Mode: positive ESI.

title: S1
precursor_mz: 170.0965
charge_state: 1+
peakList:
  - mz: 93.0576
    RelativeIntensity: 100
    annotation: "C6H7N+•"
  - mz: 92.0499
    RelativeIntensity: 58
    annotation: "C6H6N+ (C6H6 lost)"
  - mz: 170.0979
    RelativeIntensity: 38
    annotation: "C12H12N+ precursor"
  - mz: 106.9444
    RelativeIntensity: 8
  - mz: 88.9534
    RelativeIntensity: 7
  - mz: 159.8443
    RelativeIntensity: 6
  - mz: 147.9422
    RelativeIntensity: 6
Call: Composition C12H12N+; not identified further. It comes off at 8.9 min.

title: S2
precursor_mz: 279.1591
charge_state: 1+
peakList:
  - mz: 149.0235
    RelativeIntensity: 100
    annotation: "C8H5O3+"
  - mz: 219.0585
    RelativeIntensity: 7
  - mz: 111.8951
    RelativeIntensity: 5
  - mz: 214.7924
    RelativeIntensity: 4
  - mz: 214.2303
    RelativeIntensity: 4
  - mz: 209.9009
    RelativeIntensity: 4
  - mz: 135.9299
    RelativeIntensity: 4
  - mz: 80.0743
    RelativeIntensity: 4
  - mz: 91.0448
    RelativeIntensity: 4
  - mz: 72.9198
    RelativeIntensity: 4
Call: Ion C16H23O4+, likely [M+H]+ of C16H22O4; structure open. Class: Benzene and substituted derivatives. It comes off at 4.9 min.
Structure candidates for C16H22O4 [M+H]+, most likely first: Diisobutyl phthalate, CC(C)COC(=O)c1ccccc1C(=O)OCC(C)C, p=30%; Dibutyl phthalate, CCCCOC(=O)c1ccccc1C(=O)OCCCC, p=6%; Octyl hydrogen phthalate, CCCCCCCCOC(=O)c1ccccc1C(=O)O, p=6%; MEHP, CCCCC(CC)COC(=O)c1ccccc1C(=O)O, p=4%; other, p=54%

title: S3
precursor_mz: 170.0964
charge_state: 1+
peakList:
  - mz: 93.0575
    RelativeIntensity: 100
    annotation: "C6H7N+•"
  - mz: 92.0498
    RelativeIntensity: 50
    annotation: "C6H6N+ (C6H6 lost)"
  - mz: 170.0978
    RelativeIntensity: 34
    annotation: "C12H12N+ precursor"
  - mz: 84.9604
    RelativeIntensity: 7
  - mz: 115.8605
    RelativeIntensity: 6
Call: Composition C12H12N+; not identified further. It comes off at 7.9 min.

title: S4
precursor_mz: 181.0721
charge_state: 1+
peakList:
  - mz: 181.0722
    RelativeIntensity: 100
    annotation: "C7H9N4O2+ precursor"
  - mz: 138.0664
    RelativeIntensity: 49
    annotation: "C6H8N3O+ (HNCO lost)"
  - mz: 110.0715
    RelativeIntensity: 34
    annotation: "C5H8N3+ (C2HNO2 lost)"
  - mz: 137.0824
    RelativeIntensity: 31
    annotation: "C6H9N4+ (CO2 lost)"
  - mz: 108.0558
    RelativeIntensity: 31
    annotation: "C5H6N3+ (C2H3NO2 lost)"
  - mz: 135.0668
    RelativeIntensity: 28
    annotation: "C6H7N4+ (CH2O2 lost)"
  - mz: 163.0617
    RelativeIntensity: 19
    annotation: "C7H7N4O+ (H2O lost)"
  - mz: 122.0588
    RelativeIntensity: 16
    annotation: "C5H6N4+•"
  - mz: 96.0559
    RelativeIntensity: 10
    annotation: "C4H6N3+ (C3H3NO2 lost)"
  - mz: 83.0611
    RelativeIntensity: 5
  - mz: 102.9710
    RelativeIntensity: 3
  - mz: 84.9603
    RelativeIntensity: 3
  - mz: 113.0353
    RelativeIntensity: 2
    annotation: "C4H5N2O2+ (C3H4N2 lost)"
  - mz: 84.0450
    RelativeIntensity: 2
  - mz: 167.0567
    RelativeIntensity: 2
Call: [M+H]+, C7H8N4O2, Cn1cnc2c1c(O)nc(=O)n2C, Theobromine [level 2]. Compound class: Organoheterocyclic compounds / Imidazopyrimidines. It comes off at 5.2 min.

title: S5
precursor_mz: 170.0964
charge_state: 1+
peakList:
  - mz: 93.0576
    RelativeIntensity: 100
    annotation: "C6H7N+•"
  - mz: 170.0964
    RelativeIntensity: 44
    annotation: "C12H12N+ precursor"
  - mz: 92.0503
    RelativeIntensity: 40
    annotation: "C6H6N+ (C6H6 lost)"
  - mz: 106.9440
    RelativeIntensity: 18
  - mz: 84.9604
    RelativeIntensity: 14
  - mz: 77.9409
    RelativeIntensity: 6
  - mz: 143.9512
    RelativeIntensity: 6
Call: Composition C12H12N+; not identified further. May be an in-source fragment. It comes off at 9.0 min.

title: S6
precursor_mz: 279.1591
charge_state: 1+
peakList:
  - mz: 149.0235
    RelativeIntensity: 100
    annotation: "C8H5O3+"
  - mz: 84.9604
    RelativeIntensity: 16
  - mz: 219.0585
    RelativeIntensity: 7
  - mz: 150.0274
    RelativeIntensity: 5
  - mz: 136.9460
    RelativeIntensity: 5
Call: Ion C16H23O4+, likely [M+H]+ of C16H22O4; structure open. Class: Benzene and substituted derivatives. It comes off at 6.9 min.
Structure candidates for C16H22O4 [M+H]+, most likely first: Dibutyl phthalate, CCCCOC(=O)c1ccccc1C(=O)OCCCC, p=30%; Diisobutyl phthalate, CC(C)COC(=O)c1ccccc1C(=O)OCC(C)C, p=8%; Octyl hydrogen phthalate, CCCCCCCCOC(=O)c1ccccc1C(=O)O, p=6%; other, p=56%

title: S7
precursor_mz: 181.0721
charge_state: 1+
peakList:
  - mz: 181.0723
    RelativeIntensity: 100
    annotation: "C7H9N4O2+ precursor"
  - mz: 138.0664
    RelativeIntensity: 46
    annotation: "C6H8N3O+ (HNCO lost)"
  - mz: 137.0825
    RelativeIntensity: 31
    annotation: "C6H9N4+ (CO2 lost)"
  - mz: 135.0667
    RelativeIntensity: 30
    annotation: "C6H7N4+ (CH2O2 lost)"
  - mz: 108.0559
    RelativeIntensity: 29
    annotation: "C5H6N3+ (C2H3NO2 lost)"
  - mz: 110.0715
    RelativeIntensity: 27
    annotation: "C5H8N3+ (C2HNO2 lost)"
  - mz: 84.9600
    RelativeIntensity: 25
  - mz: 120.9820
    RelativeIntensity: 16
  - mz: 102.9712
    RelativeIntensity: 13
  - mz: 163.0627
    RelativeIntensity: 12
    annotation: "C7H7N4O+ (H2O lost)"
  - mz: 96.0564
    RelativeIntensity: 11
    annotation: "C4H6N3+ (C3H3NO2 lost)"
  - mz: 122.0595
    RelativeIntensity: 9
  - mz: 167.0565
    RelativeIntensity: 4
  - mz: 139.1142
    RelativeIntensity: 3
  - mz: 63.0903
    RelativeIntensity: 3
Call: C7H8N4O2, [M+H]+: Theobromine or an isomer (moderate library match). Cn1cnc2c1c(O)nc(=O)n2C. Compound class: Organoheterocyclic compounds / Imidazopyrimidines. It comes off at 5.5 min.

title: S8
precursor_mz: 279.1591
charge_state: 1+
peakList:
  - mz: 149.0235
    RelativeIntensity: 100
    annotation: "C8H5O3+"
  - mz: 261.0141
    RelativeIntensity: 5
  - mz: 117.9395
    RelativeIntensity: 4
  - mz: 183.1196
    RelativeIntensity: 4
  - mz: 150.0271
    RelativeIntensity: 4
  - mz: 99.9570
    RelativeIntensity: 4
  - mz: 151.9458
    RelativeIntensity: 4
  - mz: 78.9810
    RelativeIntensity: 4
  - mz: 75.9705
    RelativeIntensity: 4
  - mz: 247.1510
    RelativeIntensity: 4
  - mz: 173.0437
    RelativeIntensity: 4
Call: Ion C16H23O4+, likely [M+H]+ of C16H22O4; structure open. It comes off at 4.5 min.
Structure candidates for C16H22O4 [M+H]+, most likely first: Dibutyl phthalate, CCCCOC(=O)c1ccccc1C(=O)OCCCC, p=30%; Diisobutyl phthalate, CC(C)COC(=O)c1ccccc1C(=O)OCC(C)C, p=5%; Octyl hydrogen phthalate, CCCCCCCCOC(=O)c1ccccc1C(=O)O, p=4%; other, p=61%

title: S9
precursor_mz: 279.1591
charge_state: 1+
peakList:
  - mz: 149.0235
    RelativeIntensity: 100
    annotation: "C8H5O3+"
  - mz: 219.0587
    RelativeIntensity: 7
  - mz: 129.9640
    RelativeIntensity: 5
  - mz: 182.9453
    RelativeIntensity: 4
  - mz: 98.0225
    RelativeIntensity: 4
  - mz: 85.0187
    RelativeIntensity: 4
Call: Ion C16H23O4+, likely [M+H]+ of C16H22O4; structure open. Class: Benzene and substituted derivatives. It comes off at 5.5 min.
Structure candidates for C16H22O4 [M+H]+, most likely first: Diisobutyl phthalate, CC(C)COC(=O)c1ccccc1C(=O)OCC(C)C, p=30%; Dibutyl phthalate, CCCCOC(=O)c1ccccc1C(=O)OCCCC, p=7%; Octyl hydrogen phthalate, CCCCCCCCOC(=O)c1ccccc1C(=O)O, p=6%; MEHP, CCCCC(CC)COC(=O)c1ccccc1C(=O)O, p=5%; other, p=52%

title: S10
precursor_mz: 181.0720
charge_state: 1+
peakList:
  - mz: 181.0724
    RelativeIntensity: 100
    annotation: "C7H9N4O2+ precursor"
  - mz: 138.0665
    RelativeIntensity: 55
    annotation: "C6H8N3O+ (HNCO lost)"
  - mz: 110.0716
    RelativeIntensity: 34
    annotation: "C5H8N3+ (C2HNO2 lost)"
  - mz: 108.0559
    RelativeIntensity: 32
    annotation: "C5H6N3+ (C2H3NO2 lost)"
  - mz: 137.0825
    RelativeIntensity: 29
    annotation: "C6H9N4+ (CO2 lost)"
  - mz: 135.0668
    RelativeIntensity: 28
    annotation: "C6H7N4+ (CH2O2 lost)"
  - mz: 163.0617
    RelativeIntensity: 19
    annotation: "C7H7N4O+ (H2O lost)"
  - mz: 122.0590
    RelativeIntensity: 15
    annotation: "C5H6N4+•"
  - mz: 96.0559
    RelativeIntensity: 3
    annotation: "C4H6N3+ (C3H3NO2 lost)"
  - mz: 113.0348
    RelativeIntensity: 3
    annotation: "C4H5N2O2+ (C3H4N2 lost)"
Call: Neutral formula C7H8N4O2 ([M+H]+); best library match Theobromine, SMILES Cn1cnc2c1c(O)nc(=O)n2C. Belongs to Imidazopyrimidines. It comes off at 5.1 min.

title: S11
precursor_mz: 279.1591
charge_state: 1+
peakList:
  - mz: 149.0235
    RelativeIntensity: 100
    annotation: "C8H5O3+"
  - mz: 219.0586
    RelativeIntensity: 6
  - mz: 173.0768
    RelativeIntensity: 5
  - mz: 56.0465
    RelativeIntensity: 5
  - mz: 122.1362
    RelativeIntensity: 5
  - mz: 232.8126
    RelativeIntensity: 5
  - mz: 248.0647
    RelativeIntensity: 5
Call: Ion C16H23O4+, likely [M+H]+ of C16H22O4; structure open. Class: Benzene and substituted derivatives. It comes off at 4.4 min.
Structure candidates for C16H22O4 [M+H]+, most likely first: Dibutyl phthalate, CCCCOC(=O)c1ccccc1C(=O)OCCCC, p=35%; Diisobutyl phthalate, CC(C)COC(=O)c1ccccc1C(=O)OCC(C)C, p=7%; Octyl hydrogen phthalate, CCCCCCCCOC(=O)c1ccccc1C(=O)O, p=6%; MEHP, CCCCC(CC)COC(=O)c1ccccc1C(=O)O, p=4%; other, p=48%

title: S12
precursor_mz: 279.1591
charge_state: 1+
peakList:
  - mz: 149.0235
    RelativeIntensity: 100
    annotation: "C8H5O3+"
  - mz: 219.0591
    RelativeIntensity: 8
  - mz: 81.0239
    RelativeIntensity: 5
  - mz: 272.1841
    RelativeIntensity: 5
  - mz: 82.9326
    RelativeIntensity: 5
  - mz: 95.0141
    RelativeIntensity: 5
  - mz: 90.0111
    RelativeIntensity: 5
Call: Ion C16H23O4+, likely [M+H]+ of C16H22O4; structure open. Class: Benzene and substituted derivatives. It comes off at 5.9 min.
Structure candidates for C16H22O4 [M+H]+, most likely first: Diisobutyl phthalate, CC(C)COC(=O)c1ccccc1C(=O)OCC(C)C, p=30%; Dibutyl phthalate, CCCCOC(=O)c1ccccc1C(=O)OCCCC, p=7%; Octyl hydrogen phthalate, CCCCCCCCOC(=O)c1ccccc1C(=O)O, p=6%; other, p=57%

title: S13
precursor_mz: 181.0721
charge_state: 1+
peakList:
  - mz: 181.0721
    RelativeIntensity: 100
    annotation: "C7H9N4O2+ precursor"
  - mz: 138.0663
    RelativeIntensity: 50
    annotation: "C6H8N3O+ (HNCO lost)"
  - mz: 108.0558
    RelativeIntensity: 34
    annotation: "C5H6N3+ (C2H3NO2 lost)"
  - mz: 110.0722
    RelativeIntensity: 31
    annotation: "C5H8N3+ (C2HNO2 lost)"
  - mz: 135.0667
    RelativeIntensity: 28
    annotation: "C6H7N4+ (CH2O2 lost)"
  - mz: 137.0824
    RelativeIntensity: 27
    annotation: "C6H9N4+ (CO2 lost)"
  - mz: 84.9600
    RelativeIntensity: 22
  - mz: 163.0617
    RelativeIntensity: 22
    annotation: "C7H7N4O+ (H2O lost)"
  - mz: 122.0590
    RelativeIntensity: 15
    annotation: "C5H6N4+•"
  - mz: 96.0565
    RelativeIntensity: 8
    annotation: "C4H6N3+ (C3H3NO2 lost)"
  - mz: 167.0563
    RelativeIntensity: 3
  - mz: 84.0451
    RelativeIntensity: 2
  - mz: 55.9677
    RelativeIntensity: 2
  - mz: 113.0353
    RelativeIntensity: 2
    annotation: "C4H5N2O2+ (C3H4N2 lost)"
  - mz: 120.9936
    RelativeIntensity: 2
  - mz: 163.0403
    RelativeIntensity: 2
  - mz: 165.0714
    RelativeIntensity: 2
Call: Level 2: Theobromine | C7H8N4O2 | [M+H]+ | c12ncn(C)c1c(O)nc(=O)n2C. It comes off at 5.2 min.

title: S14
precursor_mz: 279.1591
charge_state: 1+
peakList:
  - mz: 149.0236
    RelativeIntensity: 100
    annotation: "C8H5O3+"
  - mz: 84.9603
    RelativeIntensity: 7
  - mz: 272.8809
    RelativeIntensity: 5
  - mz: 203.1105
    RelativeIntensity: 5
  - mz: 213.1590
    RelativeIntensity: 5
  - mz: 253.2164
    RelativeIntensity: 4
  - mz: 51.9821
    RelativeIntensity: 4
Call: Ion C16H23O4+, likely [M+H]+ of C16H22O4; structure open. It comes off at 6.2 min.
Structure candidates for C16H22O4 [M+H]+, most likely first: Dibutyl phthalate, CCCCOC(=O)c1ccccc1C(=O)OCCCC, p=30%; Diisobutyl phthalate, CC(C)COC(=O)c1ccccc1C(=O)OCC(C)C, p=7%; Octyl hydrogen phthalate, CCCCCCCCOC(=O)c1ccccc1C(=O)O, p=6%; MEHP, CCCCC(CC)COC(=O)c1ccccc1C(=O)O, p=4%; other, p=53%

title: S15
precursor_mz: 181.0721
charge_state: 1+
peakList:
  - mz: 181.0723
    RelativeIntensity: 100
    annotation: "C7H9N4O2+ precursor"
  - mz: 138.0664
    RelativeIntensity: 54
    annotation: "C6H8N3O+ (HNCO lost)"
  - mz: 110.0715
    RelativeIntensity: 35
    annotation: "C5H8N3+ (C2HNO2 lost)"
  - mz: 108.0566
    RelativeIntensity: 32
    annotation: "C5H6N3+ (C2H3NO2 lost)"
  - mz: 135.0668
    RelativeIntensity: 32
    annotation: "C6H7N4+ (CH2O2 lost)"
  - mz: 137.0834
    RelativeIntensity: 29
    annotation: "C6H9N4+ (CO2 lost)"
  - mz: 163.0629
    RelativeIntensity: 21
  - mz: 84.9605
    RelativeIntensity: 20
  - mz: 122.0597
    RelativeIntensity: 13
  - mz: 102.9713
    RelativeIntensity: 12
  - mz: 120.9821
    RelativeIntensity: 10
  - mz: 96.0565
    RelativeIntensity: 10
    annotation: "C4H6N3+ (C3H3NO2 lost)"
  - mz: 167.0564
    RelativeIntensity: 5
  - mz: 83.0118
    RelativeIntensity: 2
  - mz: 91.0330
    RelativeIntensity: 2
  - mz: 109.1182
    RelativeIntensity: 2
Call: Level 2: Theobromine | C7H8N4O2 | [M+H]+ | c1(=O)nc(O)c2c(ncn2C)n1C. Class: Organoheterocyclic compounds / Imidazopyrimidines. It comes off at 5.3 min.

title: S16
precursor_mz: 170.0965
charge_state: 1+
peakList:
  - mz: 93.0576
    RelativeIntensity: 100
    annotation: "C6H7N+•"
  - mz: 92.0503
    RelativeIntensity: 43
    annotation: "C6H6N+ (C6H6 lost)"
  - mz: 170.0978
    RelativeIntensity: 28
    annotation: "C12H12N+ precursor"
  - mz: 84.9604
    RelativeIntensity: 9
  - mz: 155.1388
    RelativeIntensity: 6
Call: Composition C12H12N+; not identified further. Class: Benzene and substituted derivatives. It comes off at 8.4 min.

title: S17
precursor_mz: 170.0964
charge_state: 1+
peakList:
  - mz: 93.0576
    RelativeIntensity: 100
    annotation: "C6H7N+•"
  - mz: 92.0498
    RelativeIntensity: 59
    annotation: "C6H6N+ (C6H6 lost)"
  - mz: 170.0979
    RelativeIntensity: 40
    annotation: "C12H12N+ precursor"
  - mz: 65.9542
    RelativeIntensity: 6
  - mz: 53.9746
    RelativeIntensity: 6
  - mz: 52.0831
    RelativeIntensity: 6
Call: Composition C12H12N+; not identified further. Class: Benzene and substituted derivatives. It comes off at 7.6 min.

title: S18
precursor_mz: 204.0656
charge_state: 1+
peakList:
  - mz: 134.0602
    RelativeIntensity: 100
    annotation: "C8H8NO+ (C3H2O2 lost)"
  - mz: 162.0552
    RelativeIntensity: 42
    annotation: "C9H8NO2+ (C2H2O lost)"
  - mz: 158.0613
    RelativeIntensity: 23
    annotation: "C10H8NO+ (CH2O2 lost)"
  - mz: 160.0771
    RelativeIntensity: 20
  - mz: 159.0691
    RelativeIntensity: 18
    annotation: "C10H9NO+•"
  - mz: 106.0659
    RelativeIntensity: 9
    annotation: "C7H8N+ (C4H2O3 lost)"
  - mz: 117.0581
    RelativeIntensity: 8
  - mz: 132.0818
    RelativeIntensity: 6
    annotation: "C9H10N+ (C2O3 lost)"
  - mz: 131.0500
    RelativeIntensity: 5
    annotation: "C9H7O+ (C2H3NO2 lost)"
  - mz: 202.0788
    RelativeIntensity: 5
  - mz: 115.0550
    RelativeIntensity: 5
    annotation: "C9H7+ (C2H3NO3 lost)"
  - mz: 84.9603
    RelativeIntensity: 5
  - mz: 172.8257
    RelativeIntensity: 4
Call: Composition C11H10NO3+; not identified further. It comes off at 4.2 min.

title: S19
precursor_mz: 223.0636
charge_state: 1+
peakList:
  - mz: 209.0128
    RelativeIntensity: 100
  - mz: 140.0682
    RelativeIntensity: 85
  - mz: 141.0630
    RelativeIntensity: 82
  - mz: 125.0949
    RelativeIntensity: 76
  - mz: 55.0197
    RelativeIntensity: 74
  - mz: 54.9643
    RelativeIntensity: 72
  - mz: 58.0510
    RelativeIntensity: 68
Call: No annotation. It comes off at 5.3 min.

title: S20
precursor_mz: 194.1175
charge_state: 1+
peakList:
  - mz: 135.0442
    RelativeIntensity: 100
    annotation: "C8H7O2+ (C3H9N lost)"
  - mz: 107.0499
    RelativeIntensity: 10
    annotation: "C7H7O+ (C4H9NO lost)"
  - mz: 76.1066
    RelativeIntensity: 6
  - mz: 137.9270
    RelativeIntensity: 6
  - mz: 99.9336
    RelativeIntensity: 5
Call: Composition C11H16NO2+; not identified further. It comes off at 4.3 min.

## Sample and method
Mass spectrometer: Thermo Fusion
Run type: standard
Material: metabolite standards
Data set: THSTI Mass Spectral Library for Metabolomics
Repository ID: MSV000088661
